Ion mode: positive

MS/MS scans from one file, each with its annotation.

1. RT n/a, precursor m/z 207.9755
	Masse 69.9230 Int. 2
	Masse 78.9497 Int. 4
	Masse 102.0466 Int. 11 [C8H6+•]
	Masse 114.9709 Int. 14
	Masse 128.0493 Int. 3 [C9H6N+]
	Masse 129.0573 Int. 54 [C9H7N+•]
	Masse 142.9658 Int. 11
	Masse 197.9038 Int. 3
	Masse 203.9382 Int. 6
	Masse 207.9756 Int. 100 [C9H7BrN+ (precursor)]
Annotation: Likely formula C9H6BrN ([M+H]+, ion C9H7BrN+). (p = 0.96).
Possible structures for C9H6BrN [M+H]+ (probability): 6-bromoquinoline, Brc1ccc2ncccc2c1 12%; 6-bromoisoquinoline, Brc1ccc2cnccc2c1 7%; 5-bromoisoquinoline, Brc1cccc2cnccc12 4%; 3-bromoquinoline, Brc1cnc2ccccc2c1 3%; 7-bromoisoquinoline, Brc1ccc2ccncc2c1 3%; not listed 71%

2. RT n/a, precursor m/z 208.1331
	Masse 68.9595 Int. 21
	Masse 73.0283 Int. 52 [C3H5O2+]
	Masse 78.9496 Int. 9
	Masse 80.0495 Int. 64 [C5H6N+]
	Masse 106.0650 Int. 9 [C7H8N+]
	Masse 114.9706 Int. 56
	Masse 142.9655 Int. 30
	Masse 152.0707 Int. 100 [C8H10NO2+]
	Masse 203.9379 Int. 19
	Masse 208.1332 Int. 95 [C12H18NO2+ (precursor)]
Annotation: Composition C12H18NO2+; not identified further. (p = 0.99)

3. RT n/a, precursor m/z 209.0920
	Masse 74.0233 Int. 29 [C2H4NO2+]
	Masse 80.9450 Int. 31
	Masse 87.0439 Int. 28 [C4H7O2+]
	Masse 94.0649 Int. 100 [C6H8N+ (*c1ccccc1N)]
	Masse 116.9658 Int. 62
	Masse 118.0649 Int. 40 [C8H8N+]
	Masse 120.0443 Int. 38 [C7H6NO+ (*C(=O)c1ccccc1N)]
	Masse 136.0753 Int. 30 [C8H10NO+ (*CC(=O)c1ccccc1N)]
	Masse 144.9606 Int. 53
	Masse 146.0597 Int. 75 [C9H8NO+]
Annotation: [M+H]+ of C10H12N2O3: Kynurenine, Nc1ccccc1C(=O)CC(N)C(=O)O. (p = 0.94).
Possible structures for C10H12N2O3 [M+H]+ (probability): Kynurenine, Nc1ccccc1C(=O)CC(N)C(=O)O 94%; not listed 6%

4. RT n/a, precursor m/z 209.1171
	Masse 80.9451 Int. 19
	Masse 95.0490 Int. 8 [C6H7O+]
	Masse 98.9555 Int. 5
	Masse 107.0491 Int. 55 [C7H7O+]
	Masse 115.9699 Int. 6
	Masse 116.9661 Int. 36
	Masse 135.0803 Int. 100 [C9H11O+]
	Masse 143.9651 Int. 4
	Masse 144.9610 Int. 31
	Masse 167.9770 Int. 5
Annotation: Likely formula C12H16O3 ([M+H]+, ion C12H17O3+). (p = 0.97)

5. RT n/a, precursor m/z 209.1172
	Masse 55.0545 Int. 42 [C4H7+]
	Masse 57.0702 Int. 82 [C4H9+]
	Masse 83.0854 Int. 79 [C6H11+]
	Masse 85.1012 Int. 88 [C6H13+]
	Masse 95.0855 Int. 100 [C7H11+]
	Masse 107.0854 Int. 75 [C8H11+]
	Masse 109.1011 Int. 57 [C8H13+]
	Masse 125.0959 Int. 78 [C8H13O+]
	Masse 135.1168 Int. 89 [C10H15+]
	Masse 153.1274 Int. 77 [C10H17O+]
Annotation: Composition C12H17O3+; not identified further. (p = 0.99)

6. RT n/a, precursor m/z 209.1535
	Masse 67.0544 Int. 51 [C5H7+]
	Masse 79.0543 Int. 49 [C6H7+]
	Masse 80.9451 Int. 43
	Masse 81.0698 Int. 38 [C6H9+]
	Masse 91.0540 Int. 43 [C7H7+]
	Masse 93.0696 Int. 40 [C7H9+]
	Masse 95.0491 Int. 100 [C6H7O+]
	Masse 116.9661 Int. 87
	Masse 133.1006 Int. 37 [C10H13+]
	Masse 144.9610 Int. 75
Annotation: Composition C13H21O2+; not identified further. (p = 0.98)

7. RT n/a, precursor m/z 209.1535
	Masse 67.0543 Int. 39 [C5H7+]
	Masse 69.0702 Int. 29 [C5H9+]
	Masse 79.0542 Int. 100 [C6H7+]
	Masse 81.0335 Int. 57 [C5H5O+]
	Masse 81.0699 Int. 49 [C6H9+]
	Masse 91.0541 Int. 42 [C7H7+]
	Masse 93.0698 Int. 86 [C7H9+]
	Masse 95.0855 Int. 32 [C7H11+]
	Masse 107.0855 Int. 52 [C8H11+]
	Masse 135.1166 Int. 28 [C10H15+]
Annotation: Composition C13H21O2+; not identified further. (p = 1.00)

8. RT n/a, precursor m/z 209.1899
	Masse 57.0702 Int. 38 [C4H9+]
	Masse 83.0856 Int. 34 [C6H11+]
	Masse 85.1012 Int. 36 [C6H13+]
	Masse 95.0856 Int. 44 [C7H11+]
	Masse 107.0855 Int. 34 [C8H11+]
	Masse 109.1012 Int. 24 [C8H13+]
	Masse 125.0961 Int. 35 [C8H13O+]
	Masse 135.1169 Int. 34 [C10H15+]
	Masse 153.1275 Int. 35 [C10H17O+]
	Masse 209.1901 Int. 100 [C14H25O+ (precursor)]
Annotation: Composition C14H25O+; not identified further. (p = 1.00).
Possible structures for C14H26O2 [M+H-H2O]+ (probability): 2,4,7,9-Tetramethyl-5-decyne-4,7-diol, CC(C)CC(C)(O)C#CC(C)(O)CC(C)C 30%; not listed 70%

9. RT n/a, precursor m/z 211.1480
	Masse 55.0545 Int. 71 [C4H7+]
	Masse 57.0702 Int. 34 [C4H9+]
	Masse 67.0544 Int. 39 [C5H7+]
	Masse 71.0492 Int. 82
	Masse 81.0699 Int. 51 [C6H9+]
	Masse 95.0855 Int. 46 [C7H11+]
	Masse 111.0441 Int. 38
	Masse 141.0698 Int. 100 [C11H9+]
	Masse 169.1011 Int. 43 [C13H13+]
	Masse 211.1482 Int. 82 [C16H19+ (precursor)]
Annotation: Composition C16H19+; not identified further. (p = 0.96)

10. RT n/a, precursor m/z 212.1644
	Masse 55.0546 Int. 72 [C4H7+]
	Masse 67.0545 Int. 43 [C5H7+]
	Masse 69.0699 Int. 100 [C5H9+]
	Masse 79.0542 Int. 38 [C6H7+]
	Masse 81.0700 Int. 65 [C6H9+]
	Masse 83.0855 Int. 77 [C6H11+]
	Masse 93.0699 Int. 47 [C7H9+]
	Masse 149.1321 Int. 57 [C11H17+]
	Masse 166.1585 Int. 54 [C11H20N+]
	Masse 212.1652 Int. 34 [C12H22NO2+ (precursor)]
Annotation: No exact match. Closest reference: Dodecanedioic acid, O=C(O)CCCCCCCCCCC(=O)O ([M+H-H2O]+ 213.1485), shifted by -0.9840 (+HN -O). That gives C12H22NO2+. The link is tentative.

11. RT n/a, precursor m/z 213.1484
	Masse 69.9653 Int. 36
	Masse 71.0856 Int. 100 [C5H11+]
	Masse 79.0541 Int. 30 [C6H7+]
	Masse 88.0756 Int. 29
	Masse 93.0700 Int. 24 [C7H9+]
	Masse 95.0490 Int. 32 [C6H7O+]
	Masse 99.0805 Int. 64 [C6H11O+]
	Masse 105.0448 Int. 25
	Masse 141.0004 Int. 27
	Masse 195.1375 Int. 32 [C12H19O2+]
Annotation: Composition C12H21O3+; not identified further. (p = 0.99).
Possible structures for C12H22O4 [M+H-H2O]+ (probability): 2-[5-(3-hydroxypentan-2-yl)oxolan-2-yl]propanoic acid, CCC(O)C(C)C1CCC(C(C)C(=O)O)O1 30%; not listed 70%

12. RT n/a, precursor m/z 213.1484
	Masse 57.0702 Int. 35 [C4H9+]
	Masse 67.0543 Int. 28 [C5H7+]
	Masse 81.0697 Int. 26 [C6H9+]
	Masse 85.1011 Int. 100 [C6H13+]
	Masse 88.0755 Int. 18
	Masse 93.0696 Int. 27 [C7H9+]
	Masse 95.0852 Int. 29 [C7H11+]
	Masse 113.0960 Int. 98 [C7H13O+]
	Masse 153.1274 Int. 45 [C10H17O+]
	Masse 213.1474 Int. 25 [C12H21O3+ (precursor)]
Annotation: Composition C12H21O3+; not identified further. (p = 0.99)

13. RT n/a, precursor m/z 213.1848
	Masse 55.0546 Int. 25 [C4H7+]
	Masse 67.0545 Int. 48 [C5H7+]
	Masse 69.0701 Int. 26 [C5H9+]
	Masse 71.0494 Int. 23 [C4H7O+]
	Masse 79.0543 Int. 24 [C6H7+]
	Masse 81.0700 Int. 82 [C6H9+]
	Masse 93.0699 Int. 30 [C7H9+]
	Masse 95.0856 Int. 100 [C7H11+]
	Masse 121.1012 Int. 25
	Masse 213.1848 Int. 36 [C13H25O2+ (precursor)]
Annotation: Likely formula C13H24O2 ([M+H]+, ion C13H25O2+). (p = 0.91)

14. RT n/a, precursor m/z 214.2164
	Masse 55.0545 Int. 7 [C4H7+]
	Masse 57.0701 Int. 19 [C4H9+]
	Masse 69.0698 Int. 6 [C5H9+]
	Masse 74.0601 Int. 8 [C3H8NO+]
	Masse 81.0699 Int. 6 [C6H9+]
	Masse 88.0757 Int. 25 [C4H10NO+]
	Masse 95.0490 Int. 6
	Masse 95.0853 Int. 7 [C7H11+]
	Masse 102.0913 Int. 13 [C5H12NO+]
	Masse 214.2163 Int. 100 [C13H28NO+ (precursor)]
Annotation: Likely formula C13H27NO ([M+H]+, ion C13H28NO+). (p = 0.97).
Possible structures for C13H27NO [M+H]+ (probability): Tridecanamide, CCCCCCCCCCCCC(N)=O 28%; not listed 72%

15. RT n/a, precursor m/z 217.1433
	Masse 55.0545 Int. 47 [C4H7+]
	Masse 83.0490 Int. 74 [C5H7O+]
	Masse 87.0440 Int. 9 [C4H7O2+]
	Masse 91.0541 Int. 9 [C7H7+]
	Masse 101.0594 Int. 26 [C5H9O2+]
	Masse 111.0439 Int. 76 [C6H7O2+]
	Masse 129.0545 Int. 9 [C6H9O3+]
	Masse 129.0695 Int. 21 [C10H9+]
	Masse 155.0701 Int. 100 [C8H11O3+]
	Masse 173.0804 Int. 35 [C8H13O4+]
Annotation: Likely formula C11H20O4 ([M+H]+, ion C11H21O4+). (p = 0.93)

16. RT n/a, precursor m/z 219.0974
	Masse 56.0498 Int. 8 [C3H6N+]
	Masse 56.9651 Int. 19
	Masse 84.0445 Int. 100 [C4H6NO+]
	Masse 90.0551 Int. 41 [C3H8NO2+]
	Masse 100.9910 Int. 8
	Masse 130.0499 Int. 18 [C5H8NO3+]
	Masse 156.0656 Int. 25 [C7H10NO3+]
	Masse 165.0070 Int. 6
	Masse 202.0715 Int. 9 [C8H12NO5+]
	Masse 203.1431 Int. 19
Annotation: Formula C8H14N2O5, ion [M+H]+. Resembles Gamma-Glutamylalanine (C(=O)(CCC(N)C(=O)O)NC(C)C(=O)O) but not peak for peak; possibly an isomer.

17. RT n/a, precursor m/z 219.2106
	Masse 67.0544 Int. 62 [C5H7+]
	Masse 79.0543 Int. 87 [C6H7+]
	Masse 81.0700 Int. 83 [C6H9+]
	Masse 93.0699 Int. 100 [C7H9+]
	Masse 95.0856 Int. 58 [C7H11+]
	Masse 107.0856 Int. 76 [C8H11+]
	Masse 121.1013 Int. 83 [C9H13+]
	Masse 135.1170 Int. 64 [C10H15+]
	Masse 203.1433 Int. 72
	Masse 219.2092 Int. 45 [C16H27+ (precursor)]
Annotation: Composition C16H27+; not identified further. (p = 1.00)

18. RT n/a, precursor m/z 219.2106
	Masse 69.0702 Int. 43 [C5H9+]
	Masse 79.0543 Int. 60 [C6H7+]
	Masse 81.0699 Int. 29 [C6H9+]
	Masse 91.0544 Int. 37 [C7H7+]
	Masse 93.0699 Int. 49 [C7H9+]
	Masse 105.0699 Int. 28 [C8H9+]
	Masse 107.0855 Int. 100 [C8H11+]
	Masse 119.0855 Int. 24 [C9H11+]
	Masse 121.1012 Int. 53 [C9H13+]
	Masse 203.1430 Int. 88
Annotation: Composition C16H27+; not identified further. (p = 0.92)

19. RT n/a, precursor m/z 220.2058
	Masse 81.0700 Int. 2 [C6H9+]
	Masse 91.0540 Int. 2 [C7H7+]
	Masse 107.0729 Int. 9 [C7H9N+•]
	Masse 121.0646 Int. 2
	Masse 121.0886 Int. 5 [C8H11N+•]
	Masse 134.0963 Int. 39 [C9H12N+]
	Masse 135.1044 Int. 24 [C9H13N+•]
	Masse 136.1107 Int. 3
	Masse 220.2057 Int. 100 [C15H26N+ (precursor)]
Annotation: Composition C15H26N+; not identified further. (p = 0.99)

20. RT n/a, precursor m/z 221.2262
	Masse 55.0546 Int. 27 [C4H7+]
	Masse 67.0544 Int. 100 [C5H7+]
	Masse 69.0700 Int. 24 [C5H9+]
	Masse 79.0543 Int. 23 [C6H7+]
	Masse 81.0700 Int. 93 [C6H9+]
	Masse 83.0856 Int. 23 [C6H11+]
	Masse 95.0855 Int. 94 [C7H11+]
	Masse 109.1014 Int. 42 [C8H13+]
	Masse 111.0805 Int. 28
	Masse 121.0648 Int. 25
Annotation: Composition C16H29+; not identified further. (p = 1.00)

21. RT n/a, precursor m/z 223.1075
	Masse 59.0495 Int. 36 [C3H7O+]
	Masse 69.0688 Int. 10
	Masse 80.9454 Int. 20
	Masse 116.9664 Int. 38
	Masse 120.0810 Int. 100 [C8H10N+]
	Masse 130.9822 Int. 14
	Masse 149.0231 Int. 11 [C8H5O3+]
	Masse 156.9975 Int. 37
	Masse 166.0865 Int. 20 [C9H12NO2+]
	Masse 194.1181 Int. 21
Annotation: Likely formula C11H14N2O3 ([M+H]+, ion C11H15N2O3+). (p = 0.96)

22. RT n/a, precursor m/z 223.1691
	Masse 79.0544 Int. 66 [C6H7+]
	Masse 81.0700 Int. 62 [C6H9+]
	Masse 95.0855 Int. 100 [C7H11+]
	Masse 116.9662 Int. 97
	Masse 130.9817 Int. 99
	Masse 147.1168 Int. 72 [C11H15+]
	Masse 156.9971 Int. 76
	Masse 158.9766 Int. 73
	Masse 195.1376 Int. 72 [C12H19O2+]
	Masse 223.1687 Int. 62 [C14H23O2+ (precursor)]
Annotation: Composition C14H23O2+; not identified further. (p = 0.99).
Possible structures for C14H22O2 [M+H]+ (probability): Kobusone, CC1(C)CC2C(=O)CCC3OC3(C)CCC21 14%; Rishitin, C=C(C)C1CCC2=C(C1)C(C)C(O)C(O)C2 8%; Saniculamoid D, CC(=O)CCC(C(C)C)C1C2CCC(=O)C21 4%; not listed 74%

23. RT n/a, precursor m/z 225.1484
	Masse 67.0542 Int. 55 [C5H7+]
	Masse 79.0540 Int. 50 [C6H7+]
	Masse 80.9448 Int. 30
	Masse 81.0698 Int. 49 [C6H9+]
	Masse 91.0540 Int. 48 [C7H7+]
	Masse 93.0697 Int. 36 [C7H9+]
	Masse 95.0853 Int. 55 [C7H11+]
	Masse 97.0648 Int. 40 [C6H9O+]
	Masse 116.9658 Int. 24
	Masse 225.1484 Int. 100 [C13H21O3+ (precursor)]
Annotation: Composition C13H21O3+; not identified further. (p = 1.00)

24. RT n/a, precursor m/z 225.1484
	Masse 67.0543 Int. 76 [C5H7+]
	Masse 79.0542 Int. 67 [C6H7+]
	Masse 81.0697 Int. 57 [C6H9+]
	Masse 83.0492 Int. 37 [C5H7O+]
	Masse 93.0698 Int. 57 [C7H9+]
	Masse 95.0855 Int. 78 [C7H11+]
	Masse 116.9657 Int. 38
	Masse 195.1379 Int. 58 [C12H19O2+]
	Masse 196.0443 Int. 57
	Masse 225.1478 Int. 100 [C13H21O3+ (precursor)]
Annotation: Composition C13H21O3+; not identified further. (p = 1.00)

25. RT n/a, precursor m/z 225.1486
	Masse 55.0546 Int. 48 [C4H7+]
	Masse 67.0543 Int. 56 [C5H7+]
	Masse 69.0699 Int. 38 [C5H9+]
	Masse 79.0543 Int. 58 [C6H7+]
	Masse 81.0700 Int. 100 [C6H9+]
	Masse 91.0540 Int. 45 [C7H7+]
	Masse 93.0699 Int. 38 [C7H9+]
	Masse 95.0856 Int. 90 [C7H11+]
	Masse 154.0630 Int. 63
	Masse 225.1494 Int. 42 [C13H21O3+ (precursor)]
Annotation: Level 3: related to the [M+H]+ ion of Jasmonic acid, CCC=CCC1C(=O)CCC1CC(=O)O, with +CH2 (+14.0157 Da). That gives C13H20O3 ([M+H]+). The link is tentative.

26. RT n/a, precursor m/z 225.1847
	Masse 67.0544 Int. 92 [C5H7+]
	Masse 79.0542 Int. 43 [C6H7+]
	Masse 81.0699 Int. 100 [C6H9+]
	Masse 83.0855 Int. 40 [C6H11+]
	Masse 91.0540 Int. 33 [C7H7+]
	Masse 93.0699 Int. 46 [C7H9+]
	Masse 95.0489 Int. 55 [C6H7O+]
	Masse 95.0855 Int. 49 [C7H11+]
	Masse 109.1012 Int. 64 [C8H13+]
	Masse 123.1168 Int. 61 [C9H15+]
Annotation: Composition C14H25O2+; not identified further. (p = 0.98)

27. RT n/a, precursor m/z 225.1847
	Masse 55.0544 Int. 55 [C4H7+]
	Masse 57.0702 Int. 100 [C4H9+]
	Masse 67.0543 Int. 68 [C5H7+]
	Masse 69.0699 Int. 57 [C5H9+]
	Masse 75.0228 Int. 57
	Masse 79.0542 Int. 76 [C6H7+]
	Masse 81.0699 Int. 96 [C6H9+]
	Masse 83.0855 Int. 27 [C6H11+]
	Masse 95.0855 Int. 96 [C7H11+]
	Masse 109.1006 Int. 58 [C8H13+]
Annotation: Composition C14H25O2+; not identified further. (p = 0.98)

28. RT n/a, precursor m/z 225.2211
	Masse 55.0545 Int. 58 [C4H7+]
	Masse 57.0702 Int. 62 [C4H9+]
	Masse 67.0543 Int. 80 [C5H7+]
	Masse 69.0699 Int. 90 [C5H9+]
	Masse 71.0856 Int. 33 [C5H11+]
	Masse 75.0228 Int. 67
	Masse 81.0699 Int. 100 [C6H9+]
	Masse 83.0855 Int. 44 [C6H11+]
	Masse 95.0855 Int. 97 [C7H11+]
	Masse 109.1009 Int. 38 [C8H13+]
Annotation: Composition C15H29O+; not identified further. (p = 1.00)

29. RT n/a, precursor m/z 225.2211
	Masse 55.0546 Int. 24 [C4H7+]
	Masse 67.0544 Int. 71 [C5H7+]
	Masse 69.0700 Int. 46 [C5H9+]
	Masse 79.0542 Int. 15 [C6H7+]
	Masse 81.0699 Int. 69 [C6H9+]
	Masse 83.0855 Int. 26 [C6H11+]
	Masse 93.0700 Int. 8 [C7H9+]
	Masse 95.0855 Int. 100 [C7H11+]
	Masse 109.1010 Int. 24 [C8H13+]
	Masse 123.1166 Int. 8 [C9H15+]
Annotation: Composition C15H29O+; not identified further. (p = 1.00).
Possible structures (probability): Cyclopentadecanone, O=C1CCCCCCCCCCCCCC1 as [M+H]+ 11%; 15-hydroxypentadecan-2-one, CC(=O)CCCCCCCCCCCCCO as [M+H-H2O]+ 8%; 13-hydroxypentadecan-2-one, CCC(O)CCCCCCCCCCC(C)=O as [M+H-H2O]+ 5%; not listed 76%

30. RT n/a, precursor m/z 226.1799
	Masse 55.0546 Int. 100 [C4H7+]
	Masse 67.0543 Int. 51 [C5H7+]
	Masse 69.0700 Int. 74 [C5H9+]
	Masse 79.0542 Int. 50 [C6H7+]
	Masse 81.0698 Int. 98 [C6H9+]
	Masse 83.0855 Int. 94 [C6H11+]
	Masse 95.0854 Int. 76 [C7H11+]
	Masse 97.1011 Int. 48 [C7H13+]
	Masse 180.1745 Int. 76 [C12H22N+]
	Masse 226.1800 Int. 53 [C13H24NO2+ (precursor)]
Annotation: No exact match. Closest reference: FA 13:1;O2 ([M+H-H2O]+ 227.1642), shifted by -0.9840 (+HN -O). Ion formula C13H24NO2+. Suggests O replaced by NH (such as acid to amide). The link is tentative.

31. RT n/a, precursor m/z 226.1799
	Masse 55.0545 Int. 57 [C4H7+]
	Masse 67.0544 Int. 67 [C5H7+]
	Masse 69.0700 Int. 43 [C5H9+]
	Masse 79.0541 Int. 49 [C6H7+]
	Masse 81.0699 Int. 88 [C6H9+]
	Masse 83.0854 Int. 39 [C6H11+]
	Masse 93.0699 Int. 33 [C7H9+]
	Masse 95.0854 Int. 66 [C7H11+]
	Masse 100.1120 Int. 100 [C6H14N+]
	Masse 107.0851 Int. 35 [C8H11+]
Annotation: Composition C13H24NO2+; not identified further. (p = 1.00)

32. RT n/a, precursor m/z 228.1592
	Masse 55.0546 Int. 100 [C4H7+]
	Masse 57.0702 Int. 17 [C4H9+]
	Masse 83.0492 Int. 24 [C5H7O+]
	Masse 83.0856 Int. 62 [C6H11+]
	Masse 100.0757 Int. 58 [C5H10NO+]
	Masse 101.0597 Int. 28 [C5H9O2+]
	Masse 111.0440 Int. 47 [C6H7O2+]
	Masse 128.0704 Int. 51 [C6H10NO2+]
	Masse 182.1542 Int. 40 [C11H20NO+]
	Masse 210.1489 Int. 67 [C12H20NO2+]
Annotation: Likely formula C12H21NO3 ([M+H]+, ion C12H22NO3+). (p = 0.94).
Possible structures for C12H21NO3 [M+H]+ (probability): 6-(cyclopentylmethylamino)-6-oxohexanoic acid, O=C(O)CCCCC(=O)NCC1CCCC1 15%; 6-(cyclohexylamino)-6-oxohexanoic acid, O=C(O)CCCCC(=O)NC1CCCCC1 13%; 6-[(1-methylcyclobutyl)methylamino]-6-oxohexanoic acid, CC1(CNC(=O)CCCCC(=O)O)CCC1 7%; not listed 65%

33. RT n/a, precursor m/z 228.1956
	Masse 55.0546 Int. 100 [C4H7+]
	Masse 67.0544 Int. 70 [C5H7+]
	Masse 69.0700 Int. 26 [C5H9+]
	Masse 81.0699 Int. 55 [C6H9+]
	Masse 83.0491 Int. 16 [C5H7O+]
	Masse 83.0855 Int. 71 [C6H11+]
	Masse 95.0855 Int. 84 [C7H11+]
	Masse 101.0598 Int. 34 [C5H9O2+]
	Masse 109.1013 Int. 42 [C8H13+]
	Masse 111.0441 Int. 20 [C6H7O2+]
Annotation: Composition C13H26NO2+; not identified further. (p = 1.00)

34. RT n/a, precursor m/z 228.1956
	Masse 55.0546 Int. 82 [C4H7+]
	Masse 67.0544 Int. 76 [C5H7+]
	Masse 69.0700 Int. 20 [C5H9+]
	Masse 81.0699 Int. 65 [C6H9+]
	Masse 83.0856 Int. 58 [C6H11+]
	Masse 95.0856 Int. 100 [C7H11+]
	Masse 97.1011 Int. 17 [C7H13+]
	Masse 101.0595 Int. 20 [C5H9O2+]
	Masse 109.1011 Int. 41 [C8H13+]
	Masse 111.0439 Int. 16 [C6H7O2+]
Annotation: Composition C13H26NO2+; not identified further. (p = 1.00)

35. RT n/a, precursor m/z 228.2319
	Masse 55.0546 Int. 11 [C4H7+]
	Masse 57.0702 Int. 16 [C4H9+]
	Masse 69.0701 Int. 5 [C5H9+]
	Masse 71.0856 Int. 5 [C5H11+]
	Masse 74.0601 Int. 8 [C3H8NO+]
	Masse 83.0855 Int. 7 [C6H11+]
	Masse 88.0757 Int. 25 [C4H10NO+]
	Masse 102.0914 Int. 13 [C5H12NO+]
	Masse 116.1069 Int. 4 [C6H14NO+]
	Masse 228.2320 Int. 100 [C14H30NO+ (precursor)]
Annotation: [M+H]+ of C14H29NO: Tetradecanamide, CCCCCCCCCCCCCC(N)=O, or an isomer much like it. (p = 0.92).
Possible structures for C14H29NO [M+H]+ (probability): Tetradecanamide, CCCCCCCCCCCCCC(N)=O 92%; not listed 8%

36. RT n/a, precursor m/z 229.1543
	Masse 55.0545 Int. 38 [C4H7+]
	Masse 58.0653 Int. 12 [C3H8N+]
	Masse 70.0651 Int. 71 [C4H8N+]
	Masse 83.0854 Int. 18 [C6H11+]
	Masse 101.0595 Int. 18 [C5H9O2+]
	Masse 111.0439 Int. 12 [C6H7O2+]
	Masse 116.9657 Int. 12
	Masse 142.0860 Int. 41 [C7H12NO2+]
	Masse 144.9608 Int. 15
	Masse 229.1539 Int. 100 [C11H21N2O3+ (precursor)]
Annotation: Composition C11H21N2O3+; not identified further. (p = 0.97).
Possible structures for C11H20N2O3 [M]+ (probability): Tmap, CC(C(=O)N1CCCC1C(=O)[O-])[N+](C)(C)C 18%; not listed 82%

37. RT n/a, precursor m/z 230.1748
	Masse 55.0546 Int. 100 [C4H7+]
	Masse 55.9349 Int. 10
	Masse 69.0450 Int. 9
	Masse 91.0542 Int. 52 [C7H7+]
	Masse 97.0650 Int. 9 [C6H9O+]
	Masse 186.7745 Int. 9
	Masse 194.1179 Int. 27
	Masse 195.1035 Int. 15
	Masse 196.0467 Int. 29
	Masse 203.0687 Int. 8
Annotation: Composition C12H24NO3+; not identified further. (p = 0.97)

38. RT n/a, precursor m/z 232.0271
	Masse 65.0389 Int. 9 [C5H5+]
	Masse 92.0495 Int. 5 [C6H6N+]
	Masse 93.0334 Int. 7 [C6H5O+]
	Masse 110.0602 Int. 79 [C6H8NO+]
	Masse 111.0445 Int. 6 [C6H7O2+]
	Masse 152.0709 Int. 100 [C8H10NO2+ (*Oc1ccc(NC(C)=O)cc1)]
	Masse 194.1176 Int. 13
Annotation: Level 2: Paracetamol sulfate | C8H9NO5S | [M+H]+ | CC(=O)Nc1ccc(OS(=O)(=O)O)cc1 No standard was run, so an isomer is possible.
